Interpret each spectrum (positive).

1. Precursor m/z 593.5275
**vs (60-100%)** 81.0697 [C6H9+],95.0853 [C7H11+],109.1010 [C8H13+]
**s (25-60%)** 85.0646 [C5H9O+],93.0697 [C7H9+],107.0853 [C8H11+],121.1009 [C9H13+],123.1165 [C9H15+],127.1115 [C8H15O+],135.1165 [C10H15+],147.1164 [C11H15+],149.1322 [C11H17+],153.1270 [C10H17O+],163.1477 [C12H19+],309.2052
**m (5-25%)** 133.1009 [C10H13+],161.1322 [C12H17+],593.5273 [precursor]
Ion formula probably C41H69O2+. RT 433 s.

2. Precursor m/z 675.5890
**vs (60-100%)** 81.0697 [C6H9+],95.0853 [C7H11+],109.1009 [C8H13+],121.1009 [C9H13+],149.1321 [C11H17+]
**s (25-60%)** 93.0697 [C7H9+],107.0853 [C8H11+],123.1165 [C9H15+],135.1165 [C10H15+],137.1322 [C10H17+],147.1164 [C11H15+],161.1321 [C12H17+],163.1477 [C12H19+],175.1477 [C13H19+],177.1633 [C13H21+],184.0730,203.1790 [C15H23+],231.2101 [C17H27+]
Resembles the [M+H]+ spectrum of DG 36:2 (m/z 621.5453); the precursor differs by +C4H6. So [M+H]+ of C43H78O5. Treat the relationship as a lead only. RT 437 s.

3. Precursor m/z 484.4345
**vs (60-100%)** 340.3199 [C21H42NO2+ loss of C8H16O2],484.4347 [precursor]
**s (25-60%)** 73.0283 [C3H5O2+],283.2624 [C18H35O2+]
**m (5-25%)** 59.0493 [C3H7O+],62.0601 [C2H8NO+],81.0697 [C6H9+],85.0646 [C5H9O+],102.0911 [C5H12NO+],123.1165 [C9H15+],129.0907 [C7H13O2+],300.2888 [C18H38NO2+ loss of C11H20O2],341.3235
**w (0-5%)** 84.0806 [C5H10N+],103.0751 [C5H11O2+],284.2659
Ion formula probably C29H58NO4+. RT 439 s.

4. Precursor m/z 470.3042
**vs (60-100%)** 198.1273 [C14H16N+]
**s (25-60%)** 250.1584 [C18H20N+],470.3040 [precursor]
**m (5-25%)** 156.0805 [C11H10N+],199.1306,414.2414 [C28H32NO2+ loss of C4H8],452.2938 [C32H38NO+ loss of H2O]
**w (0-5%)** 69.0698 [C5H9+],130.0648 [C9H8N+],169.0882,183.1035,194.0960 [C14H12N+],196.1117 [C14H14N+],201.1269 [C14H17O+],236.1427 [C17H18N+],251.1621
Composition C32H40NO2+; not identified further. RT 439 s.

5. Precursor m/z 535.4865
**vs (60-100%)** 81.0697 [C6H9+],95.0853 [C7H11+],109.1010 [C8H13+],121.1009 [C9H13+],149.1322 [C11H17+],163.1478 [C12H19+],535.4860 [precursor]
**s (25-60%)** 93.0697 [C7H9+],107.0853 [C8H11+],123.1165 [C9H15+],133.1010 [C10H13+],135.1165 [C10H15+],137.1323 [C10H17+],147.1165 [C11H15+],161.1321 [C12H17+],177.1633 [C13H21+],189.1634 [C14H21+],203.1791 [C15H23+]
Formula only (level 4): ion C38H63O+; adduct uncertain. RT 442 s.

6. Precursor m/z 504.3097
**vs (60-100%)** 95.0853 [C7H11+],107.0489 [C7H7O+],297.2205 [C21H29O+]
**s (25-60%)** 269.2258 [C20H29+],504.3098 [precursor]
**m (5-25%)** 67.0542 [C5H7+],145.0645 [C10H9O+],161.1321 [C12H17+],191.0699 [C11H11O3+],198.1270 [C14H16N+],201.1270 [C14H17O+],255.2102 [C19H27+],271.2416 [C20H31+],279.2101 [C21H27+],298.2241,436.2470 [C27H34NO4+ loss of C5H8],486.2990 [C32H40NO3+ loss of H2O],487.2829 [C32H39O4+ loss of NH3]
C32H42NO4+; most likely C32H41NO4 as [M+H]+. No structure assigned. RT 451 s.
Possible structures for C32H41NO4 [M+H]+ (probability): C=CC1(C)C=C(C)C2C3C(Oc4ccc(cc4)CC4(O)CC(C(=O)N4)C(=O)C31)C1C(C)CC(C)CC21C, p=0.25; Phomopsichalasin, CC1=CC2(C)C3C(C)=CC4(C)CC(C)CCC4C3C(=O)C23C(O)=NC(O)(Cc2ccc(O)cc2)C3C1C, p=0.04; other, p=0.71

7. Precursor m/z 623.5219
**vs (60-100%)** 69.0698 [C5H9+],83.0853 [C6H11+],95.0853 [C7H11+],109.1009 [C8H13+],123.1165 [C9H15+]
**s (25-60%)** 57.0700 [C4H9+],81.0697 [C6H9+],93.0696 [C7H9+],97.1009 [C7H13+],111.1165 [C8H15+],125.1321 [C9H17+],135.1165 [C10H15+],137.1321 [C10H17+],149.1321 [C11H17+],153.0905 [C9H13O2+],195.1375 [C12H19O2+],293.2467 [C19H33O2+]
**m (5-25%)** 107.0852 [C8H11+]
The ion is best explained as C38H71O6+. RT 452 s.

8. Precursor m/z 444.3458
**vs (60-100%)** 69.0698 [C5H9+],285.1843 [C19H25O2+ loss of C9H21NO],409.3090 [C28H41O2+ loss of H2O + NH3]
**s (25-60%)** 83.0853 [C6H11+],133.1009 [C10H13+],427.3200 [C28H43O3+ loss of NH3]
**m (5-25%)** 57.0700 [C4H9+],81.0697 [C6H9+],95.0853 [C7H11+],107.0854 [C8H11+],125.1323 [C9H17+],191.1064 [C12H15O2+],214.1069,267.1736,339.2307,391.2983 [C28H39O+ loss of 2 H2O + NH3],410.3123,426.2582
C28H46NO3+; most likely C28H42O3 as [M+NH4]+. No structure assigned. RT 459 s.
Possible structures for C28H42O3 [M+NH4]+ (probability): (14alpha,22e)-14-hydroxyergosta-7,22-diene-3,6-dione, CC(C)C(C)C=CC(C)C1CCC2(O)C3=CC(=O)C4CC(=O)CCC4(C)C3CCC12C, p=0.10; other, p=0.90

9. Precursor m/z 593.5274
**vs (60-100%)** 81.0697 [C6H9+],95.0853 [C7H11+],109.1010 [C8H13+],135.1166 [C10H15+],149.1322 [C11H17+]
**s (25-60%)** 85.0646 [C5H9O+],93.0697 [C7H9+],107.0853 [C8H11+],121.1010 [C9H13+],123.1166 [C9H15+],127.1115 [C8H15O+],147.1165 [C11H15+],153.1271 [C10H17O+],161.1321 [C12H17+],163.1477 [C12H19+],177.1634 [C13H21+],203.1791 [C15H23+],593.5326 [precursor]
Ion formula probably C41H69O2+. RT 509 s.

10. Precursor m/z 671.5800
**vs (60-100%)** 57.0701 [C4H9+],69.0698 [C5H9+],71.0854 [C5H11+],83.0853 [C6H11+],95.0853 [C7H11+],97.1010 [C7H13+],109.1009 [C8H13+],111.1165 [C8H15+],123.1164 [C9H15+],281.2833 [C19H37O+]
**s (25-60%)** 81.0697 [C6H9+],85.1010 [C6H13+],125.1321 [C9H17+],137.1322 [C10H17+],151.1477 [C11H19+],253.2518 [C17H33O+],295.2621 [C19H35O2+],313.2726 [C19H37O3+]
Ion formula probably C40H79O7+. RT 546 s.

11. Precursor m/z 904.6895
**vs (60-100%)** 89.0595 [C4H9O2+]
**s (25-60%)** 133.0857 [C6H13O3+],305.9797
**m (5-25%)** 71.0854 [C5H11+],73.0647 [C4H9O+],83.0853 [C6H11+],85.1010 [C6H13+],87.0439 [C4H7O2+],97.1010 [C7H13+],104.1068,117.0907 [C6H13O2+],130.0860,177.1117 [C8H17O4+],904.6958 [precursor]
**w (0-5%)** 69.0698 [C5H9+],111.1166 [C8H15+],131.0701 [C6H11O3+],341.3402 [C22H45O2+]
C46H98NO15+; most likely C46H94O15 as [M+NH4]+. No structure assigned. RT 553 s.
Possible structures for C46H94O15 [M+NH4]+ (probability): CCCCCCCCCCCCCCCCCCOCCOCCOCCOCCOCCOCCOCCOCCOCCOCCOCCOCCOCCOCCO, p=0.49; other, p=0.51

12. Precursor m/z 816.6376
**vs (60-100%)** 89.0595 [C4H9O2+]
**s (25-60%)** 71.0855 [C5H11+],133.0857 [C6H13O3+],184.0730 [C9H12O4+•]
**m (5-25%)** 57.0701 [C4H9+],73.0647 [C4H9O+],85.1010 [C6H13+],87.0439 [C4H7O2+],97.1011 [C7H13+],117.0907 [C6H13O2+],130.0861,177.1118 [C8H17O4+]
**w (0-5%)** 69.0698 [C5H9+],83.0853 [C6H11+],341.3407 [C22H45O2+]
C42H90NO13+; most likely C42H86O13 as [M+NH4]+. No structure assigned. RT 557 s.
Possible structures for C42H86O13 [M+NH4]+ (probability): CCCCCCCCCCCCCCCCCCOCCOCCOCCOCCOCCOCCOCCOCCOCCOCCOCCOCCO, p=0.49; other, p=0.51

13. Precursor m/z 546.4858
**vs (60-100%)** 252.2317 [C16H30NO+],276.2679 [C19H34N+]
**s (25-60%)** 69.0698 [C5H9+],81.0698 [C6H9+],95.0853 [C7H11+],528.4763 [C35H62NO2+ loss of H2O]
**m (5-25%)** 57.0701 [C4H9+],67.0542 [C5H7+],83.0854 [C6H11+],97.1010 [C7H13+],105.0697 [C8H9+],109.1010 [C8H13+],133.1009 [C10H13+],147.1165 [C11H15+],259.2416 [C19H31+],294.2781 [C19H36NO+],348.2887 [C22H38NO2+ loss of C13H26O],510.4657 [C35H60NO+ loss of 2 H2O]
Composition C35H64NO3+; not identified further. RT 570 s.

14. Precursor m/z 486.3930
**vs (60-100%)** 206.1536 [C13H20NO+],224.1641 [C13H22NO2+]
**m (5-25%)** 84.0806 [C5H10N+],102.0912 [C5H12NO+],151.0988 [C9H13NO+•],207.1570,225.1672
**w (0-5%)** 95.0854 [C7H11+],123.0803 [C8H11O+]
Ion formula probably C31H52NO3+. Another ion of the same compound would help confirm this. RT 573 s.

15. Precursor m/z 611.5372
**vs (60-100%)** 81.0698 [C6H9+],95.0853 [C7H11+],109.1010 [C8H13+]
**s (25-60%)** 67.0542 [C5H7+],69.0698 [C5H9+],85.0646 [C5H9O+],93.0697 [C7H9+],107.0852 [C8H11+],121.1009 [C9H13+],123.1164 [C9H15+],127.1113 [C8H15O+],135.1166 [C10H15+],149.1321 [C11H17+],163.1477 [C12H19+],170.0444,177.1633 [C13H21+],236.0907
**m (5-25%)** 593.5281 [C41H69O2+ loss of H2O]
Ion C41H71O3+; neutral C41H70O3, RDBE 7; structure open. RT 576 s.

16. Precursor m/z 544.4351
**vs (60-100%)** 264.1951 [C16H26NO2+],282.2056 [C16H28NO3+]
**s (25-60%)** 84.0806,140.1066
**m (5-25%)** 102.0911,128.0703,265.1984,283.2088
The ion is best explained as C34H58NO4+. RT 578 s.

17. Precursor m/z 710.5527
**vs (60-100%)** 276.2678 [C19H34N+]
**m (5-25%)** 56.0497 [C3H6N+],60.0445 [C2H6NO+],69.0698 [C5H9+],81.0697 [C6H9+],83.0853 [C6H11+],95.0853 [C7H11+],96.0805 [C6H10N+],108.0805 [C7H10N+],133.1009 [C10H13+],147.1164 [C11H15+],259.2414 [C19H31+],272.2579 [C16H34NO2+],277.2727,294.2784 [C19H36NO+],368.3146 [C22H42NO3+],530.4919 [C35H64NO2+ loss of C6H12O6],532.5077 [C35H66NO2+ loss of C6H10O6]
Composition C41H76NO8+; not identified further. Class: Sphingolipids. RT 580 s.

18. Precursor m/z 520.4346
**vs (60-100%)** 264.1953 [C16H26NO2+],282.2057 [C16H28NO3+]
**s (25-60%)** 84.0806,140.1067
**m (5-25%)** 102.0911,128.0703,265.1985,520.4352 [precursor]
**w (0-5%)** 283.2087
Precursor ion composition C32H58NO4+; no structure assigned. RT 596 s.

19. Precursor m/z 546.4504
**vs (60-100%)** 264.1952 [C16H26NO2+],282.2056 [C16H28NO3+]
**s (25-60%)** 84.0806 [C5H10N+],140.1066 [C8H14NO+]
**m (5-25%)** 102.0911 [C5H12NO+],128.0703 [C6H10NO2+],265.1984,283.2088,546.4507 [precursor]
Composition C34H60NO4+; not identified further. RT 597 s.

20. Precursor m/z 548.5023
**vs (60-100%)** 276.2679 [C19H34N+]
**m (5-25%)** 56.0497 [C3H6N+],60.0445 [C2H6NO+],69.0698 [C5H9+],79.0541 [C6H7+],81.0697 [C6H9+],83.0853 [C6H11+],95.0853 [C7H11+],96.0806 [C6H10N+],97.1010 [C7H13+],105.0696 [C8H9+],108.0805 [C7H10N+],133.1009 [C10H13+],147.1163 [C11H15+],259.2414 [C19H31+],272.2578 [C16H34NO2+],277.2731,294.2783 [C19H36NO+]
Composition C35H66NO3+; not identified further. RT 621 s.

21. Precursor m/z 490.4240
**vs (60-100%)** 234.1846 [C15H24NO+]
**s (25-60%)** 70.0650 [C4H8N+],96.0441 [C5H6NO+],109.1009 [C8H13+],252.1949 [C15H26NO2+]
**m (5-25%)** 67.0542 [C5H7+],68.0494 [C4H6N+],81.0697 [C6H9+],95.0853 [C7H11+],105.0696 [C8H9+],107.0854 [C8H11+],137.1322 [C10H17+],147.1163 [C11H15+],165.1268 [C11H17O+],235.1880
**w (0-5%)** 152.1068 [C9H14NO+],178.1582 [C12H20N+]
Composition C31H56NO3+; not identified further. RT 623 s.

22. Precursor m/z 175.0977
**vs (60-100%)** 134.0711 [C7H8N3+ loss of C2H3N],135.0790 [C7H9N3+•],175.0977 [precursor]
**s (25-60%)** 133.0634 [C7H7N3+•]
**m (5-25%)** 68.0495 [C4H6N+ loss of C5H5N3],82.0523,83.0602 [C4H7N2+ loss of C5H4N2],86.0235,87.0438,93.0446 [C5H5N2+ loss of C4H6N2],95.0602 [C5H7N2+ loss of C4H4N2],107.0603 [C6H7N2+ loss of C3H4N2],111.0549,130.0651,132.0804,135.0666 [C6H7N4+ loss of C3H4],136.0742,148.0867 [C8H10N3+ loss of HCN]
Composition C9H11N4+; not identified further. RT 707 s.

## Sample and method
Study organism: Alternaria
Instrument: Q Exactive
Run details: material: fungal culture extract; time: 3 weeks; method: C18 reverse phase, positive ESI, Q Exactive; extract: ethyl acetate
Data set: Chemical and Genetic Fungal Diversity
Keywords: LCMS, ALTERNARIA
Repository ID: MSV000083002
